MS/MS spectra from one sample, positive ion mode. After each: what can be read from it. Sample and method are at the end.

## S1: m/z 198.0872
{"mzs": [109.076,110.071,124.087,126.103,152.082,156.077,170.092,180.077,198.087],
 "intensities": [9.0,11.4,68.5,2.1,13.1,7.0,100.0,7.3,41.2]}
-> The ion is C8H12N3O3+. Class: Carboxylic acids and derivatives. Confidence 1.00. RT = 134 s.
Annotated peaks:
  109.076 C6H9N2+ loss of C2H3NO3
  110.071 C5H8N3+ loss of C3H4O3
  124.087 C6H10N3+ loss of C2H2O3
  152.082 C7H10N3O+ loss of CH2O2
  156.077 C6H10N3O2+ loss of C2H2O
  170.092 C7H12N3O2+ loss of CO
  180.077 C8H10N3O2+ loss of H2O
  198.087 C8H12N3O3+ precursor

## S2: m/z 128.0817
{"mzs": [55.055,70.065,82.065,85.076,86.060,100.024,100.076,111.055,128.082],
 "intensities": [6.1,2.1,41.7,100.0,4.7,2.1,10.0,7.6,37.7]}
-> The ion is C5H10N3O+. Confidence 0.99. RT = 136 s.
Annotated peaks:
  55.055 C4H7+ loss of CH3N3O
  85.076 C4H9N2+ loss of HNCO
  86.060 C4H8NO+ loss of CH2N2
  111.055 C5H7N2O+ loss of NH3
  128.082 C5H10N3O+ precursor

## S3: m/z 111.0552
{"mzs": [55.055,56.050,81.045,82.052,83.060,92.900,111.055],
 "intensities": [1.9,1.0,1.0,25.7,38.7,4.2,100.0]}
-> The ion is C5H7N2O+. Class: Azoles. Confidence 1.00. RT = 137 s.
Annotated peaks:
  55.055 C4H7+ loss of CN2O
  83.060 C4H7N2+ loss of CO
  111.055 C5H7N2O+ precursor

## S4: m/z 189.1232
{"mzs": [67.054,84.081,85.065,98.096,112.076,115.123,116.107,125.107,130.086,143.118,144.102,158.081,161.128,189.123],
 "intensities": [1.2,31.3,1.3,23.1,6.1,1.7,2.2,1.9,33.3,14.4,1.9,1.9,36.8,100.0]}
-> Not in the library, but it fragments like N2-Formyl Lysine (NCCCCC(N=CO)C(=O)O) offset by +14.0157 = +CH2. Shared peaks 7, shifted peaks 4. Formula C8H16N2O3, [M+H]+. Reads as one more CH2 (methylated form or homolog). The scaffold is a hypothesis. RT = 139 s.
Annotated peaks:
  67.054 C5H7+ loss of C3H10N2O3
  84.081 C5H10N+ loss of C3H7NO3
  85.065 C5H9O+ loss of C3H8N2O2
  98.096 C6H12N+ loss of C2H5NO3
  112.076 C6H10NO+ loss of C2H7NO2
  115.123 C6H15N2+ loss of C2H2O3
  116.107 C6H14NO+ loss of C2H3NO2
  130.086 C6H12NO2+ loss of C2H5NO
  143.118 C7H15N2O+ loss of CH2O2
  144.102 C7H14NO2+ loss of CH3NO
  158.081 C7H12NO3+ loss of CH5N
  161.128 C7H17N2O2+ loss of CO
  189.123 C8H17N2O3+ precursor

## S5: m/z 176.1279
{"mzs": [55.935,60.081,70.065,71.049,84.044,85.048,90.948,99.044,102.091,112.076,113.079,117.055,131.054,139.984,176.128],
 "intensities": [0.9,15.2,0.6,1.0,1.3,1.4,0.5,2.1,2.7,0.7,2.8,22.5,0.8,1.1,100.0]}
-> Level 3: related to the [M]+ ion of Carnitine, C[N+](C)(C)CC(O)CC(=O)O, with +CH2 (+14.0157 Da). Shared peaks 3, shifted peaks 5. Ion formula C8H18NO3+. Reads as one more CH2 (methylated form or homolog). The link is tentative. RT = 139 s.
Annotated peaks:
  60.081 C3H10N+ loss of C5H8O3
  70.065 C4H8N+ loss of C4H10O3
  71.049 C4H7O+ loss of C4H11NO2
  84.044 C4H6NO+ loss of C4H12O2
  99.044 C5H7O2+ loss of C3H11NO
  102.091 C5H12NO+ loss of C3H6O2
  112.076 C6H10NO+ loss of C2H8O2
  117.055 C5H9O3+ loss of C3H9N
  176.128 C8H18NO3+ precursor

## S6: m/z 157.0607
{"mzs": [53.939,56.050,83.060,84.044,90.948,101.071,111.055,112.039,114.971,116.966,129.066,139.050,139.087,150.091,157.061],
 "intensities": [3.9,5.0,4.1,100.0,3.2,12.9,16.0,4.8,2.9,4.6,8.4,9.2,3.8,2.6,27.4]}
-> The ion is C6H9N2O3+. Confidence 0.99. RT = 140 s.
Annotated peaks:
  56.050 C3H6N+ loss of C3H3NO3
  83.060 C4H7N2+ loss of C2H2O3
  84.044 C4H6NO+ loss of C2H3NO2
  101.071 C4H9N2O+ loss of C2O2
  111.055 C5H7N2O+ loss of CH2O2
  112.039 C5H6NO2+ loss of CH3NO
  129.066 C5H9N2O2+ loss of CO
  139.050 C6H7N2O2+ loss of H2O
  157.061 C6H9N2O3+ precursor

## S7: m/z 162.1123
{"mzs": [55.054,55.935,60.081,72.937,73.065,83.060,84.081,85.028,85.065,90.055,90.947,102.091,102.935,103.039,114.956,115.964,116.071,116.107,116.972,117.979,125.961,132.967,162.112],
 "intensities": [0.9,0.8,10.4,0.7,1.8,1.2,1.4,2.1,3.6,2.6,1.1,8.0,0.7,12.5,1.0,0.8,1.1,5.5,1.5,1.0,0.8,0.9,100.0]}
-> The ion is C7H16NO3+. Class: Organonitrogen compounds. Confidence 1.00. RT = 141 s.
Annotated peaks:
  55.054 C4H7+ loss of C3H9NO3
  60.081 C3H10N+ loss of C4H6O3
  73.065 C4H9O+ loss of C3H7NO2
  84.081 C5H10N+ loss of C2H6O3
  85.028 C4H5O2+ loss of C3H11NO
  85.065 C5H9O+ loss of C2H7NO2
  90.055 C3H8NO2+ loss of C4H8O
  102.091 C5H12NO+ loss of C2H4O2
  103.039 C4H7O3+ loss of C3H9N
  116.071 C5H10NO2+ loss of C2H6O
  116.107 C6H14NO+ loss of CH2O2
  162.112 C7H16NO3+ precursor

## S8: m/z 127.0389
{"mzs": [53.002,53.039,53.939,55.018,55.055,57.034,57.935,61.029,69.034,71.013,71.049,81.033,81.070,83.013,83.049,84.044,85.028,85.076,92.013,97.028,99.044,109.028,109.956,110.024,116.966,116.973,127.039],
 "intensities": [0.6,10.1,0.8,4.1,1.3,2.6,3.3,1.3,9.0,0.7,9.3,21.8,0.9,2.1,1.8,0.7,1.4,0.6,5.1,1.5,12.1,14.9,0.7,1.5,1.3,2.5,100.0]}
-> The ion is C6H7O3+. Confidence 1.00. RT = 142 s.
Annotated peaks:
  53.039 C4H5+ loss of C2H2O3
  55.018 C3H3O+ loss of C3H4O2
  55.055 C4H7+ loss of C2O3
  57.034 C3H5O+ loss of C3H2O2
  61.029 C2H5O2+ loss of C4H2O
  69.034 C4H5O+ loss of C2H2O2
  71.049 C4H7O+ loss of C2O2
  81.033 C5H5O+ loss of CH2O2
  83.013 C4H3O2+ loss of C2H4O
  83.049 C5H7O+ loss of CO2
  85.028 C4H5O2+ loss of C2H2O
  97.028 C5H5O2+ loss of CH2O
  99.044 C5H7O2+ loss of CO
  109.028 C6H5O2+ loss of H2O
  127.039 C6H7O3+ precursor

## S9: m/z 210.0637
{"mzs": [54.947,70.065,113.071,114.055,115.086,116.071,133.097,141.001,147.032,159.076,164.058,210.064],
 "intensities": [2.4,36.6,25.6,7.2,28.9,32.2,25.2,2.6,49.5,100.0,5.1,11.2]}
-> C6H13ClN3O3+; most likely C6H12ClN3O3 as [M+H]+. No structure assigned. Class: Carboxylic acids and derivatives. Confidence 0.96. RT = 143 s.
Annotated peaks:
  70.065 C4H8N+ loss of C2H5ClN2O3
  113.071 C5H9N2O+ loss of CH4ClNO2
  114.055 C5H8NO2+ loss of CH5ClN2O
  115.086 C5H11N2O+ loss of CH2ClNO2
  116.071 C5H10NO2+ loss of CH3ClN2O
  133.097 C5H13N2O2+ loss of CClNO
  147.032 C5H8ClN2O+ loss of CH5NO2
  159.076 C6H11N2O3+ loss of H2ClN
  164.058 C5H11ClN3O+ loss of CH2O2
  210.064 C6H13ClN3O3+ precursor
Ranked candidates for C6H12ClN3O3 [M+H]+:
  NC(CCCNC(=O)NCl)C(=O)O (in silico), p=0.23
  other, p=0.77

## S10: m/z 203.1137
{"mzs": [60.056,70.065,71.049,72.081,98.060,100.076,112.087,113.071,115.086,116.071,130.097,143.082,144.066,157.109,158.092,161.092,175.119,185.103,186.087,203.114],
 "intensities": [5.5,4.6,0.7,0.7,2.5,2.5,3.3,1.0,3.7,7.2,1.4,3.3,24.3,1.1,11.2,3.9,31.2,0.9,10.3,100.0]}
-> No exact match. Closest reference: C4:0 N-Acyl Arginine, CCCC(=O)NC(CCCN=C(N)N)C(=O)O ([M+H]+ 245.1608), shifted by -42.0470 (-C3H6). 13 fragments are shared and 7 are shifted. Likely C7H14N4O3, observed as [M+H]+. RT = 145 s.
Annotated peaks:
  70.065 C4H8N+ loss of C3H7N3O3
  71.049 C4H7O+ loss of C3H8N4O2
  72.081 C4H10N+ loss of C3H5N3O3
  98.060 C5H8NO+ loss of C2H7N3O2
  100.076 C5H10NO+ loss of C2H5N3O2
  112.087 C5H10N3+ loss of C2H5NO3
  113.071 C5H9N2O+ loss of C2H6N2O2
  115.086 C5H11N2O+ loss of C2H4N2O2
  116.071 C5H10NO2+ loss of C2H5N3O
  130.097 C5H12N3O+ loss of C2H3NO2
  143.082 C6H11N2O2+ loss of CH4N2O
  144.066 C6H10NO3+ loss of CH5N3
  157.109 C6H13N4O+ loss of CH2O2
  158.092 C6H12N3O2+ loss of CH3NO
  161.092 C6H13N2O3+ loss of CH2N2
  175.119 C6H15N4O2+ loss of CO
  185.103 C7H13N4O2+ loss of H2O
  186.087 C7H12N3O3+ loss of NH3
  203.114 C7H15N4O3+ precursor

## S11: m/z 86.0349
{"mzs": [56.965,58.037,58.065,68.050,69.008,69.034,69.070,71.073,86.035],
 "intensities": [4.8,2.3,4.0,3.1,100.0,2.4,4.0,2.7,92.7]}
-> C2H4N3O+; most likely C2H3N3O as [M+H]+. No structure assigned. Confidence 0.95. RT = 145 s.
Annotated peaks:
  69.008 C2HN2O+ loss of NH3
  86.035 C2H4N3O+ precursor
Ranked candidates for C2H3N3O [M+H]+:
  N=c1cn[nH]o1, p=0.17
  cyanourea, N#CNC(N)=O, p=0.03
  other, p=0.80

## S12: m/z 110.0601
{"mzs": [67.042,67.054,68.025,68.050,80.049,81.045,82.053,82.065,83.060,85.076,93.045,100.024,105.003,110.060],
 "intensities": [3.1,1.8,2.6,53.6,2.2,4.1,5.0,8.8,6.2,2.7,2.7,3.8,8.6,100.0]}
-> C6H8NO+; most likely C6H7NO as [M+H]+. No structure assigned. Confidence 0.92. RT = 149 s.
Annotated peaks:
  68.050 C4H6N+ loss of C2H2O
  80.049 C5H6N+ loss of CH2O
  82.065 C5H8N+ loss of CO
  110.060 C6H8NO+ precursor

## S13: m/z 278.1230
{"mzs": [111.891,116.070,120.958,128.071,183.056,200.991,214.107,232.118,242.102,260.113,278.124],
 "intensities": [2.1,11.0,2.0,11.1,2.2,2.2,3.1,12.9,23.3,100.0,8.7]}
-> C11H20NO7+; most likely C11H19NO7 as [M+H]+. No structure assigned. Class: Carboxylic acids and derivatives. Confidence 0.99. RT = 149 s.
Annotated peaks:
  116.070 C5H10NO2+ loss of C6H10O5
  128.071 C6H10NO2+ loss of C5H10O5
  232.118 C10H18NO5+ loss of CH2O2
  242.102 C11H16NO5+ loss of 2 H2O
  260.113 C11H18NO6+ loss of H2O
  278.124 C11H20NO7+ precursor
Ranked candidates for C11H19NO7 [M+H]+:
  N-(1-Deoxy-1-fructosyl)proline, O=C(O)C1CCCN1CC1(O)OC(CO)C(O)C1O, p=0.27
  O=C(O)C1CCCN1CC1(O)OCC(O)C(O)C1O, p=0.16
  O=C(OCC1OC(O)C(O)C(O)C1O)C1CCCN1, p=0.04
  O=CC(O)C(O)C(O)C(O)CN1CCCC1C(=O)O (in silico), p=0.04
  other, p=0.49

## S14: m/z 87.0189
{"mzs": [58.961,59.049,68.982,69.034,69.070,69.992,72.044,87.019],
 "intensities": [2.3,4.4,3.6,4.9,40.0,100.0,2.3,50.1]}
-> C2H3N2O2+; most likely C2H2N2O2 as [M+H]+. No structure assigned. Confidence 0.92. RT = 151 s.
Annotated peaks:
  69.992 C2NO2+ loss of NH3
  87.019 C2H3N2O2+ precursor

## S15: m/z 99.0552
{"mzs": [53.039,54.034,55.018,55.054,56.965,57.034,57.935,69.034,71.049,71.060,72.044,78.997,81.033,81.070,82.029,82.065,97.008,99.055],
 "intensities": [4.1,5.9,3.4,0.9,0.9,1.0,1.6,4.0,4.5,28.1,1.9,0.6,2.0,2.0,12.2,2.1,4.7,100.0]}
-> The ion is C4H7N2O+. Confidence 1.00. RT = 152 s.
Annotated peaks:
  54.034 C3H4N+ loss of CH3NO
  55.018 C3H3O+ loss of CH4N2
  71.060 C3H7N2+ loss of CO
  72.044 C3H6NO+ loss of HCN
  82.029 C4H4NO+ loss of NH3
  99.055 C4H7N2O+ precursor

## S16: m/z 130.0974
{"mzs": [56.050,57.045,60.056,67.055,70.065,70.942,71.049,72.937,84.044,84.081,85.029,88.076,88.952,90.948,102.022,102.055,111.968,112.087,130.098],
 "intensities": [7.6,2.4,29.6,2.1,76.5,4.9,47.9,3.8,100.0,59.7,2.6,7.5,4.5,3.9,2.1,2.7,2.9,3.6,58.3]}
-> The ion is C5H12N3O+. Confidence 0.98. RT = 152 s.
Annotated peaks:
  56.050 C3H6N+ loss of C2H6N2O
  70.065 C4H8N+ loss of CH4N2O
  71.049 C4H7O+ loss of CH5N3
  84.044 C4H6NO+ loss of CH6N2
  88.076 C4H10NO+ loss of CH2N2
  130.098 C5H12N3O+ precursor
Ranked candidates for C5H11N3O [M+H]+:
  4-guanidinobutanal, N=C(N)NCCCC=O, p=0.24
  2-hydroxypyrrolidine-1-carboximidamide, N=C(N)N1CCCC1O, p=0.04
  other, p=0.72

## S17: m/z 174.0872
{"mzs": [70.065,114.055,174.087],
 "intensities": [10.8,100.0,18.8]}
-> The ion is C6H12N3O3+. Confidence 0.99. RT = 153 s.
Annotated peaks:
  70.065 C4H8N+ loss of C2H4N2O3
  114.055 C5H8NO2+ loss of CH4N2O
  174.087 C6H12N3O3+ precursor
Ranked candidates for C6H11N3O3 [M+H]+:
  2-oxoarginine, N=C(N)NCCCC(=O)C(=O)O, p=0.41
  other, p=0.59

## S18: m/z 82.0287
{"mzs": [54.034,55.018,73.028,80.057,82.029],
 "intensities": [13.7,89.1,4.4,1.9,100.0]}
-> The ion is C4H4NO+. Confidence 1.00. RT = 155 s.
Annotated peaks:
  54.034 C3H4N+ loss of CO
  55.018 C3H3O+ loss of HCN
  82.029 C4H4NO+ precursor

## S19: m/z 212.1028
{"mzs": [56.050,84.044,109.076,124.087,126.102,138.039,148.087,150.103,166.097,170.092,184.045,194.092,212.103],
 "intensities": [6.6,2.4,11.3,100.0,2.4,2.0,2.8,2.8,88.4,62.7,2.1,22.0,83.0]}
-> [M+H]+ of C9H13N3O3. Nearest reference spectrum N-Acetyl-3-methylhistidine, CC(=O)NC(Cc1cncn1C)C(=O)O; the fit is partial, so an isomer is as likely. Belongs to Carboxylic acids and derivatives. RT = 158 s.
Annotated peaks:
  109.076 C6H9N2+ loss of C3H5NO3
  124.087 C6H10N3+ loss of C3H4O3
  126.102 C6H12N3+ loss of C3H2O3
  148.087 C8H10N3+ loss of CH2O2 + H2O
  150.103 C8H12N3+ loss of CH2O3
  166.097 C8H12N3O+ loss of CH2O2
  170.092 C7H12N3O2+ loss of C2H2O
  194.092 C9H12N3O2+ loss of H2O
  212.103 C9H14N3O3+ precursor

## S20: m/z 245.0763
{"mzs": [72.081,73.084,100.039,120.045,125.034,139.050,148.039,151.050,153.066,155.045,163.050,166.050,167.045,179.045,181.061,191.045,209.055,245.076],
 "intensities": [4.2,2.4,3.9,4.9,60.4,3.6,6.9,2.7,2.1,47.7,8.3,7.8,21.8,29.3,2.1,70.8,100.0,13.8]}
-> [M+H]+ of Pseudouridine (C9H12N2O6); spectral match. C(O)C1OC(c2cnc(O)nc2O)C(O)C1O. Class: Nucleoside and nucleotide analogues. RT = 159 s.
Annotated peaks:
  100.039 C4H6NO2+ loss of C5H7NO4
  120.045 C7H6NO+ loss of C2H7NO5
  125.034 C5H5N2O2+ loss of C4H8O4
  139.050 C6H7N2O2+ loss of C3H6O4
  148.039 C8H6NO2+ loss of CH7NO4
  151.050 C7H7N2O2+ loss of C2H6O4
  153.066 C7H9N2O2+ loss of C2H4O4
  155.045 C6H7N2O3+ loss of C3H6O3
  163.050 C8H7N2O2+ loss of CH6O4
  166.050 C8H8NO3+ loss of CH5NO3
  167.045 C7H7N2O3+ loss of C2H6O3
  179.045 C8H7N2O3+ loss of CH6O3
  181.061 C8H9N2O3+ loss of CH2O2 + H2O
  191.045 C9H7N2O3+ loss of 3 H2O
  209.055 C9H9N2O4+ loss of 2 H2O
  245.076 C9H13N2O6+ precursor

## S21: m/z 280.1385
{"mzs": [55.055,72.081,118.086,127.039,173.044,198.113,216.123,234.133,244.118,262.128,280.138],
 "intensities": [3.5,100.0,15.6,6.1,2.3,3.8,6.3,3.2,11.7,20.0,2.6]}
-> C11H22NO7+; most likely C11H21NO7 as [M+H]+. No structure assigned. Confidence 0.99. RT = 159 s.
Annotated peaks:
  72.081 C4H10N+
  118.086 C5H12NO2+ loss of C6H10O5
  127.039 C6H7O3+ loss of C5H15NO4
  216.123 C10H18NO4+ loss of CH2O2 + H2O
  244.118 C11H18NO5+ loss of 2 H2O
  262.128 C11H20NO6+ loss of H2O
  280.138 C11H22NO7+ precursor
Ranked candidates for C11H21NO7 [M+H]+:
  CC(C)C(N)C(=O)OCC(O)C(O)C(O)C(O)C=O, p=0.25
  CC(C)C(N)C(=O)OCC1OC(O)C(O)C(O)C1O, p=0.14
  CC(C)C(N)C(=O)OC(C=O)C(O)C(O)C(O)CO, p=0.05
  CC(C)C(N)C(=O)OC1C(O)C(O)OC(CO)C1O, p=0.04
  CC(C)C(N)C(=O)OC1C(O)OC(CO)C(O)C1O, p=0.04
  other, p=0.48

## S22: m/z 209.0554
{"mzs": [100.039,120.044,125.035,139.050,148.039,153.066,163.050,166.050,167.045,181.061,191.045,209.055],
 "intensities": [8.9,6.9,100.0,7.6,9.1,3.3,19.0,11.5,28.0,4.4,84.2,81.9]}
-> The ion is C9H9N2O4+. Confidence 0.99. RT = 159 s.
Annotated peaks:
  100.039 C4H6NO2+ loss of C5H3NO2
  120.044 C7H6NO+ loss of C2H3NO3
  125.035 C5H5N2O2+ loss of C4H4O2
  139.050 C6H7N2O2+ loss of C3H2O2
  148.039 C8H6NO2+ loss of CH3NO2
  163.050 C8H7N2O2+ loss of CH2O2
  166.050 C8H8NO3+ loss of HNCO
  167.045 C7H7N2O3+ loss of C2H2O
  181.061 C8H9N2O3+ loss of CO
  191.045 C9H7N2O3+ loss of H2O
  209.055 C9H9N2O4+ precursor

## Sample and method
Organism: Homo sapiens
Preparation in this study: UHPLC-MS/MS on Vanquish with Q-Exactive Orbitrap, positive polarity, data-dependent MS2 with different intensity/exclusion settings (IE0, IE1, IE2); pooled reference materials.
Sample: material: plasma; method: LC-MS/MS positive, data-dependent MS2 setting IE1
Study: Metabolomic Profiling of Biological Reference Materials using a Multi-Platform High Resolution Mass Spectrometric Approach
Keywords: Metabolomics, Biofluid
MassIVE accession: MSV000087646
